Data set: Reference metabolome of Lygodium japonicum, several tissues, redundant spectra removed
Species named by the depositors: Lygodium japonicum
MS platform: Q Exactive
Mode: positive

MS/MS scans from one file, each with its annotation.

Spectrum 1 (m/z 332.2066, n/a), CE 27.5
71.0499 / 9999 (C4H7O+) | 194.1175 / 9989
85.0290 / 7050 (C4H5O2+) | 81.0706 / 5800 (C6H9+)
131.0857 / 4050 (C10H11+) | 105.0704 / 3911 (C8H9+)
93.0704 / 3049 (C7H9+) | 85.0654 / 3010 (C5H9O+)
145.0495 / 2859 (C6H9O4+) | 91.0548 / 2199 (C7H7+)
133.1012 / 2040 (C10H13+) | 175.1119 / 1949 (C12H15O+)
135.1167 / 1870 (C10H15+) | 122.0272 / 1789
79.0548 / 1780 (C6H7+) | 107.0859 / 1680 (C8H11+)
148.1118 / 1579 | 127.0391 / 1560 (C6H7O3+)
-> Ion C16H30NO6+, likely [M+NH4]+ of C16H26O6; structure open.

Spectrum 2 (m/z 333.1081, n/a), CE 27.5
217.0973 / 9999 (C12H13N2O2+) | 168.0809 / 6327 (C12H10N+)
260.0919 / 5732 (C14H14NO4+ (loss of C2H3NO2)) | 196.0758 / 4760 (C13H10NO+)
170.0965 / 3479 (C12H12N+) | 214.0863 / 2700 (C13H12NO2+)
186.0915 / 2450 (C12H12NO+) | 130.0653 / 1550 (C9H8N+)
199.0868 / 1529 (C12H11N2O+) | 172.0759 / 1510 (C11H10NO+)
118.0654 / 1290 (C8H8N+) | 216.1020 / 1210 (C13H14NO2+)
154.0651 / 1140 (C11H8N+) | 200.0710 / 1010 (C12H10NO2+)
180.0809 / 930 (C13H10N+) | 316.0816 / 930 (C16H14NO6+ (loss of NH3))
242.0813 / 920 (C14H12NO3+ (loss of C2H5NO3)) | 224.0704 / 910 (C14H10NO2+)
-> Ion C16H17N2O6+, likely [M+H]+ of C16H16N2O6; structure open.
Ranked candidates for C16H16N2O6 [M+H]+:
31% O=C(O)CCC1(C(=O)O)NC(C(=O)O)Cc2c1[nH]c1ccccc21
69% something else

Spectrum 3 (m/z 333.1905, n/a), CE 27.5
85.0290 / 9999 (C4H5O2+) | 153.1274 / 8461 (C10H17O+)
113.0964 / 8427 (C7H13O+) | 95.0861 / 6347 (C7H11+)
127.1119 / 4419 (C8H15O+) | 171.1381 / 4409 (C10H19O2+)
69.0343 / 3501 (C4H5O+) | 97.0288 / 2719 (C5H5O2+)
109.1015 / 2610 (C8H13+) | 145.0495 / 2580 (C6H9O4+)
135.1169 / 2099 (C10H15+) | 57.0708 / 2030 (C4H9+)
127.0389 / 1720 (C6H7O3+) | 99.0809 / 1650 (C6H11O+)
85.0655 / 1600 (C5H9O+) | 107.0859 / 1520 (C8H11+)
81.0342 / 1460 (C5H5O+) | 67.0551 / 1450 (C5H7+)
-> Ion formula C16H29O7+; adduct and structure open.

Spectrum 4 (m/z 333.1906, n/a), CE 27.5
85.0291 / 9999 (C4H5O2+) | 153.1276 / 6830 (C10H17O+)
135.1169 / 5170 (C10H15+) | 93.0706 / 4980 (C7H9+)
71.0499 / 4860 (C4H7O+) | 107.0859 / 4838 (C8H11+)
81.0706 / 4599 (C6H9+) | 105.0702 / 4389 (C8H9+)
147.0804 / 3269 (C10H11O+) | 91.0548 / 3169 (C7H7+)
165.1278 / 3149 (C11H17O+) | 119.0862 / 3081 (C9H11+)
95.0862 / 2450 (C7H11+) | 97.0291 / 2380 (C5H5O2+)
145.1012 / 2370 (C11H13+) | 109.1017 / 2350 (C8H13+)
79.0550 / 2340 (C6H7+) | 131.0858 / 2250 (C10H11+)
-> Ion C16H29O7+, likely [M+H]+ of C16H28O7; structure open.

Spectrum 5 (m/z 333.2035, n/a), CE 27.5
333.2031 / 9999 (precursor) | 315.1931 / 4460 (C18H28NaO3+ (loss of H2O))
69.0960 / 1650 | 91.0548 / 750 (C7H7+)
105.0701 / 750 (C8H9+) | 119.0856 / 700 (C9H11+)
133.1013 / 620 (C10H13+) | 81.0704 / 580 (C6H9+)
79.0549 / 550 (C6H7+) | 98.9847 / 540
93.0706 / 520 (C7H9+) | 107.0860 / 520 (C8H11+)
95.0859 / 460 (C7H11+) | 67.0549 / 440 (C5H7+)
109.1014 / 430 (C8H13+) | 121.1016 / 430 (C9H13+)
131.0852 / 410 (C10H11+) | 55.0550 / 350 (C4H7+)
-> Ion C18H30NaO4+, likely [M+Na]+ of C18H30O4; structure open.

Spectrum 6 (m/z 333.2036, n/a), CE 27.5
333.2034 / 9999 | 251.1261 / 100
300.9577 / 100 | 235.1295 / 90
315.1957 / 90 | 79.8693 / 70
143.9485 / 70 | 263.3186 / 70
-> No confident match or formula.

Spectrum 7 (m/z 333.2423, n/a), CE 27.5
71.0863 / 9999 (C5H11+) | 99.0809 / 6059 (C6H11O+)
91.0549 / 4480 (C7H7+) | 117.0703 / 3701 (C9H9+)
57.0708 / 3589 (C4H9+) | 81.0707 / 3278 (C6H9+)
187.1120 / 3249 (C13H15O+) | 105.0703 / 3169 (C8H9+)
79.0549 / 3120 (C6H7+) | 119.0858 / 2910 (C9H11+)
67.0550 / 2820 (C5H7+) | 89.0604 / 2450
169.1013 / 2290 (C13H13+) | 93.0704 / 2280 (C7H9+)
219.1383 / 2070 (C14H19O2+) | 145.1013 / 1940 (C11H13+)
333.2442 / 1910 (precursor) | 133.1011 / 1650 (C10H13+)
-> Ion formula C21H33O3+; adduct and structure open.

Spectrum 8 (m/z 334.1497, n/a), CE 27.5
172.0969 / 9999 (C8H14NO3+) | 154.0864 / 6319 (C8H12NO2+)
126.0915 / 5946 (C7H12NO+) | 155.0703 / 3617 (C8H11O3+)
81.0706 / 2375 (C6H9+) | 109.0651 / 2178 (C7H9O+)
85.0290 / 1895 (C4H5O2+) | 127.0756 / 1873 (C7H11O2+)
162.0550 / 1721 (C9H8NO2+) | 334.1536 / 1416 (precursor)
98.9755 / 1002 | 69.0342 / 893 (C4H5O+)
83.0861 / 850 (C6H11+) | 190.0500 / 828
55.0550 / 763 (C4H7+) | 97.0290 / 741 (C5H5O2+)
79.0550 / 544 (C6H7+) | 136.0618 / 544 (C4H10NO4+)
-> Ion formula C14H24NO8+; adduct and structure open.

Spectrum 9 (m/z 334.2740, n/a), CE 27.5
165.1276 / 9999 (C11H17O+) | 72.0452 / 7319 (C3H6NO+)
236.2010 / 3779 (C15H26NO+ (loss of C6H10O)) | 334.2739 / 3669 (precursor)
109.0652 / 2259 (C7H9O+) | 95.0861 / 1990 (C7H11+)
95.0497 / 1789 (C6H7O+) | 114.0918 / 1650 (C6H12NO+)
81.0706 / 1470 (C6H9+) | 67.0551 / 1300 (C5H7+)
182.1543 / 1260 (C11H20NO+) | 93.0705 / 1200 (C7H9+)
107.0860 / 1140 (C8H11+) | 220.1693 / 1060 (C14H22NO+)
71.0863 / 1040 (C5H11+) | 212.1651 / 900 (C12H22NO2+)
133.1015 / 810 (C10H13+) | 191.1434 / 790 (C13H19O+)
-> Ion formula C21H36NO2+; adduct and structure open.

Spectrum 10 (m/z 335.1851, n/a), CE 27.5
173.1326 / 9999 (C13H17+) | 335.1857 / 9589 (precursor)
131.0857 / 8871 (C10H11+) | 105.0704 / 6547 (C8H9+)
119.0857 / 5971 (C9H11+) | 145.1012 / 5478 (C11H13+)
175.1482 / 5400 (C13H19+) | 107.0860 / 4709 (C8H11+)
69.0342 / 4160 (C4H5O+) | 133.1013 / 3979 (C10H13+)
317.1755 / 3711 (C19H25O4+ (loss of H2O)) | 159.1170 / 3659 (C12H15+)
85.0291 / 3530 (C4H5O2+) | 97.0288 / 3291 (C5H5O2+)
91.0548 / 3220 (C7H7+) | 147.1167 / 3191 (C11H15+)
157.1012 / 2810 (C12H13+) | 115.0391 / 2549 (C5H7O3+)
-> Ion formula C19H27O5+; adduct and structure open.

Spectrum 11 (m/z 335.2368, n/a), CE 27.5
335.2377 / 9999 (precursor) | 119.0858 / 6620 (C9H11+)
105.0703 / 5341 (C8H9+) | 133.1013 / 4489 (C10H13+)
93.0705 / 4379 (C7H9+) | 131.0857 / 4060 (C10H11+)
107.0858 / 3759 (C8H11+) | 145.1011 / 3750 (C11H13+)
91.0548 / 3559 (C7H7+) | 121.1013 / 3291 (C9H13+)
173.1325 / 3181 (C13H17+) | 171.1167 / 3110 (C13H15+)
81.0706 / 2949 (C6H9+) | 143.0856 / 2871 (C11H11+)
157.1012 / 2839 (C12H13+) | 67.0551 / 2739 (C5H7+)
277.1954 / 2450 (C21H25+ (loss of C3H6O)) | 79.0549 / 2070 (C6H7+)
-> Best ion formula, uncertain: C24H31O+.

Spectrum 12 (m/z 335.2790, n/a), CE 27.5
89.0603 / 9999 | 57.0708 / 3349 (C4H9+)
133.0861 / 3120 | 67.0551 / 3091 (C5H7+)
81.0706 / 3069 (C6H9+) | 71.0863 / 2649 (C5H11+)
85.1018 / 2490 (C6H13+) | 95.0861 / 2110 (C7H11+)
93.0704 / 1839 (C7H9+) | 195.1228 / 1689 (C8H19O5+)
79.0549 / 1540 (C6H7+) | 107.0860 / 1040 (C8H11+)
109.1015 / 990 (C8H13+) | 69.0706 / 940 (C5H9+)
91.0548 / 900 (C7H7+) | 55.0551 / 830 (C4H7+)
105.0703 / 750 (C8H9+) | 121.1012 / 720 (C9H13+)
-> Ion C18H39O5+, likely [M+H]+ of C18H38O5; structure open. Class: Organooxygen compounds.
Ranked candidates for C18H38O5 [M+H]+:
41% 2-[2-[2-(2-decoxyethoxy)ethoxy]ethoxy]ethanol, CCCCCCCCCCOCCOCCOCCOCCO
59% something else
